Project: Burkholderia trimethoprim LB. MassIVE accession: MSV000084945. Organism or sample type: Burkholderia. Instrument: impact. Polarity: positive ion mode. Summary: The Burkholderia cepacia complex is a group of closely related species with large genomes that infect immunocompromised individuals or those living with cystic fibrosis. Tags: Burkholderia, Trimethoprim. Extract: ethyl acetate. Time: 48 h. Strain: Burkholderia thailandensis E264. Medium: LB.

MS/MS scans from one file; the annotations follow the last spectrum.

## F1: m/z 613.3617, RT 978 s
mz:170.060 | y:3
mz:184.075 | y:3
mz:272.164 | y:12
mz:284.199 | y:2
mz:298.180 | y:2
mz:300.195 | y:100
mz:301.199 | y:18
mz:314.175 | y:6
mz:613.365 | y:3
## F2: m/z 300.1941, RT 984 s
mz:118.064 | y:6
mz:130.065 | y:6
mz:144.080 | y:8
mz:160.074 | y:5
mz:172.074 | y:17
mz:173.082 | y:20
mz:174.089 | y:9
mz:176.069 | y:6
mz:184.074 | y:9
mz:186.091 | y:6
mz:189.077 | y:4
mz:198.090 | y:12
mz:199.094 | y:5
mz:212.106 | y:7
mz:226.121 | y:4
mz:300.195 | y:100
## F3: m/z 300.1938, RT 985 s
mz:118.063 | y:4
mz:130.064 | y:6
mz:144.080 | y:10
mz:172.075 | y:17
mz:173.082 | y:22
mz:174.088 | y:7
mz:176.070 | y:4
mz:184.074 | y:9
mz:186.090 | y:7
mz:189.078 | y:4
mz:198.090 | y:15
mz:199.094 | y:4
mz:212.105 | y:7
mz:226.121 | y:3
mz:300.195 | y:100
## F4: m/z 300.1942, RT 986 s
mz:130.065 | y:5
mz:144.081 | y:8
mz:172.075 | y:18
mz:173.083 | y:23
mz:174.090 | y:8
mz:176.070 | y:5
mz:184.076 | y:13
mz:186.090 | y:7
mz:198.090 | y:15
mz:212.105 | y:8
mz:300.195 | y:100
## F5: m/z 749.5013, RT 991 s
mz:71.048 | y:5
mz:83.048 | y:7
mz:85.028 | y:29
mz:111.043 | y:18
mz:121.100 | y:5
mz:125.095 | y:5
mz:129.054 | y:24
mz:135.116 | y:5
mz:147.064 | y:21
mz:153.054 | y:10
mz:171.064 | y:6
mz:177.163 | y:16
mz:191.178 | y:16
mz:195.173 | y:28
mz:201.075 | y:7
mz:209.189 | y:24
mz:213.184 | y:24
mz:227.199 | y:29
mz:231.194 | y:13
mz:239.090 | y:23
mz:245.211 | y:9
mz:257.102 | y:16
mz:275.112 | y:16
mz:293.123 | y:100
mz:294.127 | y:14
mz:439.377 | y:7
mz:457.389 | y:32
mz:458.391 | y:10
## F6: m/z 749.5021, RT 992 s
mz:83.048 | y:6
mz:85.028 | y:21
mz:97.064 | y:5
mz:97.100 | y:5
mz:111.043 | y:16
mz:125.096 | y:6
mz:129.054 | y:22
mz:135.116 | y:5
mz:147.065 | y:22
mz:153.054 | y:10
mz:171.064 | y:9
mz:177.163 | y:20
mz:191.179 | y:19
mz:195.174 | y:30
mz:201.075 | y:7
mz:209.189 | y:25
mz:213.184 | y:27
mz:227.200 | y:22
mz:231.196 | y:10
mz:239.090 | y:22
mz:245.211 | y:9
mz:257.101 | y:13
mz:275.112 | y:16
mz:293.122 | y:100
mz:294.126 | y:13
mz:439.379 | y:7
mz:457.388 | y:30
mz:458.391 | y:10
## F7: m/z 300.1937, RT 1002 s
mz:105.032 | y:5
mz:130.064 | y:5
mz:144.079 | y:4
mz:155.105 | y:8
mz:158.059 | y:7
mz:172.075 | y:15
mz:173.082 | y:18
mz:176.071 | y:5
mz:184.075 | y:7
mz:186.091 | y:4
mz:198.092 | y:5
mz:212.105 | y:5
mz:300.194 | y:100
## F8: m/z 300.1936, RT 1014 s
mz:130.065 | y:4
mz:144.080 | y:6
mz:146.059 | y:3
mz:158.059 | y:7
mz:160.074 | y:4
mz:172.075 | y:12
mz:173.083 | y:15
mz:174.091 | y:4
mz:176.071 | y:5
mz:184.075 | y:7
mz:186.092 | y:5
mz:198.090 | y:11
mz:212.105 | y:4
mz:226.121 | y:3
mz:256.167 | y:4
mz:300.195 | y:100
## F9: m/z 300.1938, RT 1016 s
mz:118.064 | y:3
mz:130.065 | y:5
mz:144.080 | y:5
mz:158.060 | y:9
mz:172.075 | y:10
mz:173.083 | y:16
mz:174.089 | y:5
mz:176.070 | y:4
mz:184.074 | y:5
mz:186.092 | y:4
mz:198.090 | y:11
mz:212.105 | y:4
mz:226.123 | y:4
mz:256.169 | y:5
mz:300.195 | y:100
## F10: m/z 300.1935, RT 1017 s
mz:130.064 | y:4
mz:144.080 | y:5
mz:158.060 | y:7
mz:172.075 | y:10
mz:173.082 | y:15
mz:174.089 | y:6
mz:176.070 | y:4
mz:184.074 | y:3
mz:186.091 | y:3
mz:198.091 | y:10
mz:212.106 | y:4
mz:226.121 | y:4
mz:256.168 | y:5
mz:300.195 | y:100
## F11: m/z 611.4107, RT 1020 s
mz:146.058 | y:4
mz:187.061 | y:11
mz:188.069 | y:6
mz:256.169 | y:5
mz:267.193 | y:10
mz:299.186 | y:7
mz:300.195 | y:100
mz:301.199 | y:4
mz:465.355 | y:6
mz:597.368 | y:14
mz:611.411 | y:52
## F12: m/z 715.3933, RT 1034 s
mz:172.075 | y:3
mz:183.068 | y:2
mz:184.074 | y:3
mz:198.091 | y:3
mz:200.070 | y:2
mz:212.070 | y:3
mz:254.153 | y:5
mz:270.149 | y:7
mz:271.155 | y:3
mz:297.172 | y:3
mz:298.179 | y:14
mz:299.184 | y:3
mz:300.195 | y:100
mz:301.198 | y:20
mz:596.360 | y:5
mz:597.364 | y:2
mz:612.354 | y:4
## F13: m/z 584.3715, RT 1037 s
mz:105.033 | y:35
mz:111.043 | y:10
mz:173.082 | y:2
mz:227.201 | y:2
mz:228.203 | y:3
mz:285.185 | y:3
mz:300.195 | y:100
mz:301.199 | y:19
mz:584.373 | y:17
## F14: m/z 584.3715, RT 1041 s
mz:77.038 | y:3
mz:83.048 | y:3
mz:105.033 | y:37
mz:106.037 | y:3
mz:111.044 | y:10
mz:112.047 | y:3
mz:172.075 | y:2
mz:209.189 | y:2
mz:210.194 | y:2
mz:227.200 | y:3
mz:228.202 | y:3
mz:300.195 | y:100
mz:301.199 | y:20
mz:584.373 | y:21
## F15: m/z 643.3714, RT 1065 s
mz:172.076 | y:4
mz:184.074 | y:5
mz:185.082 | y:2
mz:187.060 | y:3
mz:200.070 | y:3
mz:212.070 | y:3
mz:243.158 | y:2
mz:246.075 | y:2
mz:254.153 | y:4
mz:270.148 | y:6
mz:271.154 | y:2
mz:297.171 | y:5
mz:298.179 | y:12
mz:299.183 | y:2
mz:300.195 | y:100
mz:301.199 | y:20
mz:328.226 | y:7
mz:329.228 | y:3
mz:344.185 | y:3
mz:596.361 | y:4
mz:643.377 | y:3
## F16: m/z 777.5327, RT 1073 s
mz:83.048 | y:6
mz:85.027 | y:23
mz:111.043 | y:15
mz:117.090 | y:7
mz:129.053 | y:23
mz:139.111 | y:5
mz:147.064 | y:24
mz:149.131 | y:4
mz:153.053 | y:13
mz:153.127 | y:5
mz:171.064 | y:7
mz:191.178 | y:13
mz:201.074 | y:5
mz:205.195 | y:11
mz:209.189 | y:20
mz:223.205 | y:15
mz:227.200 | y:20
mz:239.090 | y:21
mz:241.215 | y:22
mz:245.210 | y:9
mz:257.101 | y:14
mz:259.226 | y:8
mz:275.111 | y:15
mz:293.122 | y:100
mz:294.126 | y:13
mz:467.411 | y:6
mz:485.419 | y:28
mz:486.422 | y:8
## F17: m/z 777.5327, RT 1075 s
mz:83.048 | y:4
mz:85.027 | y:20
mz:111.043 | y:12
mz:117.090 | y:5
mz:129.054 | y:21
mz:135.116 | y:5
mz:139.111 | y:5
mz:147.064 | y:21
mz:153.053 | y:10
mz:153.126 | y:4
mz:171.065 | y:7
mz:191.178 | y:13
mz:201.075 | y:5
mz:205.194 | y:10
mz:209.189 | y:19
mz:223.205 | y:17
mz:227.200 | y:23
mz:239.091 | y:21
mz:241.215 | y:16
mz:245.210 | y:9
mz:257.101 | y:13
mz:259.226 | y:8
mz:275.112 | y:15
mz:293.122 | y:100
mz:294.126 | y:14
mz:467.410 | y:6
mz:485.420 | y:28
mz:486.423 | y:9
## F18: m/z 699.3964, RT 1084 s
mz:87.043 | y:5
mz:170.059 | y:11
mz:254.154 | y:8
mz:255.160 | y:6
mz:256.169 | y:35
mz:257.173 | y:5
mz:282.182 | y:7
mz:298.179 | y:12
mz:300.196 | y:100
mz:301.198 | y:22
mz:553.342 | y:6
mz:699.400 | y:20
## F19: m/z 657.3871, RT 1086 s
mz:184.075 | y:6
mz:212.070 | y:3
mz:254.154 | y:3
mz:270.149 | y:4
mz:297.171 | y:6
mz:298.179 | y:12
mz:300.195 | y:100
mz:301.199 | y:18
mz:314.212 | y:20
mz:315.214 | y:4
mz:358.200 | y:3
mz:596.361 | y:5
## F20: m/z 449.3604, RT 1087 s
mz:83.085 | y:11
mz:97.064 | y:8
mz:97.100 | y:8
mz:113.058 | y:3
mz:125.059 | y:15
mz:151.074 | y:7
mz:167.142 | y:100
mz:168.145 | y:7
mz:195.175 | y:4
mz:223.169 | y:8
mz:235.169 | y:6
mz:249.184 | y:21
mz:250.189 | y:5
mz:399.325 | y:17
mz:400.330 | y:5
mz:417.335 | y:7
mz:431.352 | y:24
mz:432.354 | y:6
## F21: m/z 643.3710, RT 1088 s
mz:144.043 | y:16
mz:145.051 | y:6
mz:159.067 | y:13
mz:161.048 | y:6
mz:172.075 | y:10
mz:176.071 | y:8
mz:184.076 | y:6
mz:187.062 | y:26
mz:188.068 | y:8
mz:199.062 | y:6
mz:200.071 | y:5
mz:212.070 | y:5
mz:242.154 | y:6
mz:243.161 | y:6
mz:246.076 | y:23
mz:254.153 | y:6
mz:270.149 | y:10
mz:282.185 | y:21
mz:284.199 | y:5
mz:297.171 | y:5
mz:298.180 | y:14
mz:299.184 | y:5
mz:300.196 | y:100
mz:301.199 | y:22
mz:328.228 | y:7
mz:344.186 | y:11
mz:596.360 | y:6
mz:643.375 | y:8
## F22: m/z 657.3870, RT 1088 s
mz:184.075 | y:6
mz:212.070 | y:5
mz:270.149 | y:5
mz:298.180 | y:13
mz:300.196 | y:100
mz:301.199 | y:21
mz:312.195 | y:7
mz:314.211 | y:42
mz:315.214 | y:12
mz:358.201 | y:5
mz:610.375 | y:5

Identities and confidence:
F1 (613.3617): No annotation.
F2 (300.1941): [M+H]+ of C19H25NO2; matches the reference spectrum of c12ccccc1c(O)c(C)c(CC=CCCCCCC)[n+]2[O-].
Assigned peaks: 118.064 C8H8N+ | 130.065 C9H8N+ | 144.080 C10H10N+ | 160.074 C10H10NO+ | 172.074 C11H10NO+ | 173.082 C11H11NO+• | 184.074 C12H10NO+ | 186.091 C12H12NO+ | 189.077 C11H11NO2+• | 198.090 C13H12NO+ | 212.106 C14H14NO+ | 226.121 C15H16NO+ | 300.195 precursor
F3 (300.1938): Level 3: C19H25NO2 | [M+H]+ | CCCCCCC=CCc1c(C)c(O)c2ccccc2[n+]1[O-] or isomer.
Assigned peaks: 130.064 C9H8N+ | 144.080 C10H10N+ | 172.075 C11H10NO+ | 173.082 C11H11NO+• | 176.070 C10H10NO2+ | 186.090 C12H12NO+ | 189.078 C11H11NO2+• | 198.090 C13H12NO+ | 212.105 C14H14NO+ | 226.121 C15H16NO+ | 300.195 precursor
F4 (300.1942): [M+H]+ of C19H25NO2; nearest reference C(CC=CCc1c(C)c(O)c2ccccc2[n+]1[O-])CCCC, or a close isomer.
Assigned peaks: 130.065 C9H8N+ | 144.081 C10H10N+ | 172.075 C11H10NO+ | 173.083 C11H11NO+• | 174.090 C11H12NO+ | 176.070 C10H10NO2+ | 186.090 C12H12NO+ | 198.090 C13H12NO+ | 212.105 C14H14NO+ | 300.195 precursor
F5 (749.5013): Likely formula C39H72O13 ([M+H]+, ion C39H73O13+).
Candidates for C39H72O13 [M+H]+, with the chance of each: CCCCCCCCCCCC(CC(=O)OC(CCCCCCCCCC)CC(=O)O)OC1OC(C)C(O)C(O)C1OC1OC(C)C(O)C(O)C1O (in silico), p=0.11 | CCCCCCCCCCCC(CC(=O)O)OC(=O)CC(CCCCCCCCCC)OC1OC(C)C(O)C(O)C1OC1OC(C)C(O)C(O)C1O (in silico), p=0.06 | something else, p=0.83
Assigned peaks: 71.048 C4H7O+ | 83.048 C5H7O+ | 85.028 C4H5O2+ | 111.043 C6H7O2+ | 121.100 C9H13+ | 125.095 C8H13O+ | 129.054 C6H9O3+ | 135.116 C10H15+ | 147.064 C6H11O4+ | 153.054 C8H9O3+ | 171.064 C8H11O4+ | 177.163 C13H21+ | 191.178 C14H23+ | 195.173 C13H23O+ | 201.075 C9H13O5+ | 209.189 C14H25O+ | 213.184 C13H25O2+ | 227.199 C14H27O2+ | 231.194 C13H27O3+ | 239.090 C12H15O5+ | 275.112 C12H19O7+ | 293.123 C12H21O8+ | 439.377 C27H51O4+
F6 (749.5021): Likely formula C39H72O13 ([M+H]+, ion C39H73O13+).
Candidates for C39H72O13 [M+H]+, with the chance of each: CCCCCCCCCCCC(CC(=O)OC(CCCCCCCCCC)CC(=O)O)OC1OC(C)C(O)C(O)C1OC1OC(C)C(O)C(O)C1O (in silico), p=0.11 | CCCCCCCCCCCC(CC(=O)O)OC(=O)CC(CCCCCCCCCC)OC1OC(C)C(O)C(O)C1OC1OC(C)C(O)C(O)C1O (in silico), p=0.06 | something else, p=0.83
Assigned peaks: 83.048 C5H7O+ | 85.028 C4H5O2+ | 97.064 C6H9O+ | 97.100 C7H13+ | 111.043 C6H7O2+ | 125.096 C8H13O+ | 129.054 C6H9O3+ | 135.116 C10H15+ | 147.065 C6H11O4+ | 153.054 C8H9O3+ | 171.064 C8H11O4+ | 177.163 C13H21+ | 191.179 C14H23+ | 195.174 C13H23O+ | 201.075 C9H13O5+ | 209.189 C14H25O+ | 213.184 C13H25O2+ | 227.200 C14H27O2+ | 239.090 C12H15O5+ | 257.101 C12H17O6+ | 275.112 C12H19O7+ | 293.122 C12H21O8+ | 457.388 C27H53O5+
F7 (300.1937): Level 3: C19H25NO2 | [M+H]+ | c1ccc2c(O)c(C)c(CC=CCCCCCC)[n+]([O-])c2c1 or isomer.
Assigned peaks: 130.064 C9H8N+ | 144.079 C10H10N+ | 158.059 C10H8NO+ | 172.075 C11H10NO+ | 173.082 C11H11NO+• | 176.071 C10H10NO2+ | 184.075 C12H10NO+ | 186.091 C12H12NO+ | 212.105 C14H14NO+ | 300.194 precursor
F8 (300.1936): [M+H]+ of C19H25NO2; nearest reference CCCCCCC=CCc1c(C)c(O)c2ccccc2[n+]1[O-], or a close isomer.
Assigned peaks: 130.065 C9H8N+ | 144.080 C10H10N+ | 146.059 C9H8NO+ | 158.059 C10H8NO+ | 160.074 C10H10NO+ | 172.075 C11H10NO+ | 173.083 C11H11NO+• | 184.075 C12H10NO+ | 198.090 C13H12NO+ | 212.105 C14H14NO+ | 226.121 C15H16NO+ | 300.195 precursor
F9 (300.1938): [M+H]+ of C19H25NO2; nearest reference CCCCCCC=CCc1c(C)c(O)c2ccccc2[n+]1[O-], or a close isomer.
Assigned peaks: 118.064 C8H8N+ | 130.065 C9H8N+ | 144.080 C10H10N+ | 158.060 C10H8NO+ | 172.075 C11H10NO+ | 173.083 C11H11NO+• | 176.070 C10H10NO2+ | 184.074 C12H10NO+ | 198.090 C13H12NO+ | 300.195 precursor
F10 (300.1935): Composition C19H26NO2+; not identified further.
Assigned peaks: 130.064 C9H8N+ | 144.080 C10H10N+ | 158.060 C10H8NO+ | 172.075 C11H10NO+ | 173.082 C11H11NO+• | 174.089 C11H12NO+ | 176.070 C10H10NO2+ | 184.074 C12H10NO+ | 186.091 C12H12NO+ | 198.091 C13H12NO+ | 212.106 C14H14NO+ | 226.121 C15H16NO+ | 256.168 C17H22NO+ | 300.195 precursor
F11 (611.4107): Unknown.
F12 (715.3933): Unknown.
F13 (584.3715): Not annotated.
F14 (584.3715): No confident match or formula.
F15 (643.3714): Unknown.
F16 (777.5327): Likely formula C41H76O13 ([M+H]+, ion C41H77O13+).
Assigned peaks: 83.048 C5H7O+ | 85.027 C4H5O2+ | 111.043 C6H7O2+ | 117.090 C6H13O2+ | 129.053 C6H9O3+ | 139.111 C9H15O+ | 147.064 C6H11O4+ | 149.131 C11H17+ | 153.053 C8H9O3+ | 153.127 C10H17O+ | 171.064 C8H11O4+ | 191.178 C14H23+ | 201.074 C9H13O5+ | 205.195 C15H25+ | 209.189 C14H25O+ | 223.205 C15H27O+ | 227.200 C14H27O2+ | 239.090 C12H15O5+ | 241.215 C15H29O2+ | 245.210 C14H29O3+ | 257.101 C12H17O6+ | 259.226 C15H31O3+ | 275.111 C12H19O7+ | 293.122 C12H21O8+ | 485.419 C29H57O5+
F17 (777.5327): Likely formula C41H76O13 ([M+H]+, ion C41H77O13+).
Assigned peaks: 83.048 C5H7O+ | 85.027 C4H5O2+ | 111.043 C6H7O2+ | 117.090 C6H13O2+ | 129.054 C6H9O3+ | 135.116 C10H15+ | 139.111 C9H15O+ | 147.064 C6H11O4+ | 153.053 C8H9O3+ | 153.126 C10H17O+ | 171.065 C8H11O4+ | 191.178 C14H23+ | 201.075 C9H13O5+ | 205.194 C15H25+ | 209.189 C14H25O+ | 223.205 C15H27O+ | 227.200 C14H27O2+ | 239.091 C12H15O5+ | 241.215 C15H29O2+ | 245.210 C14H29O3+ | 257.101 C12H17O6+ | 259.226 C15H31O3+ | 275.112 C12H19O7+ | 293.122 C12H21O8+
F18 (699.3964): Not annotated.
F19 (657.3871): No confident match or formula.
F20 (449.3604): Composition C28H49O4+; not identified further.
Assigned peaks: 83.085 C6H11+ | 97.064 C6H9O+ | 97.100 C7H13+ | 125.059 C7H9O2+ | 151.074 C9H11O2+ | 167.142 C11H19O+ | 223.169 C14H23O2+ | 249.184 C16H25O2+ | 399.325 C27H43O2+ | 417.335 C27H45O3+
F21 (643.3710): Not annotated.
F22 (657.3870): No annotation.
